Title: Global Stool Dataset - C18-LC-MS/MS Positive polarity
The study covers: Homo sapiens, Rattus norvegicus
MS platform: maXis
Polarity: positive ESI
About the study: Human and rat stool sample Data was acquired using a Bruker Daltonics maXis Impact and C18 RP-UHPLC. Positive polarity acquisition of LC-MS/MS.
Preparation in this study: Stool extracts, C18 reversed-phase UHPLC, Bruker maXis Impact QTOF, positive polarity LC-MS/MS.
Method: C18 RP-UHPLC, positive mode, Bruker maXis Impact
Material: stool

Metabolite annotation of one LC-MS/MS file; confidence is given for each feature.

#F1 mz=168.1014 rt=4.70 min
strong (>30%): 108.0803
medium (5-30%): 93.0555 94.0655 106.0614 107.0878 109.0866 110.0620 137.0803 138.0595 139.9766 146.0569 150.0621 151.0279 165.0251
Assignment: Likely formula C9H13NO2 ([M+H]+, ion C9H14NO2+). Confidence 0.96.

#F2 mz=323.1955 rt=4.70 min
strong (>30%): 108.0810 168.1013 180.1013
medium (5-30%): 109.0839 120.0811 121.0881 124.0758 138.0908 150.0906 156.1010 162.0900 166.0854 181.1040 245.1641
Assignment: Peaks explained: 180.1013 C10H14NO2+, 168.1013 C9H14NO2+, 108.0810 C7H10N+. Best ion formula, uncertain: C17H27N2O4+. Confidence 0.64.

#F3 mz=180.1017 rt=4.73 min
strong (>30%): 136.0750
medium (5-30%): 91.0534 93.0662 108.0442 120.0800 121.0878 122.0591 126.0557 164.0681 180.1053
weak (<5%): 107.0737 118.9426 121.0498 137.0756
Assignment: Fragment formulas: 136.0750 C8H10NO+, 122.0591 C7H8NO+, 120.0800 C8H10N+, 91.0534 C7H7+. Likely formula C10H13NO2 ([M+H]+, ion C10H14NO2+). Confidence 0.98.
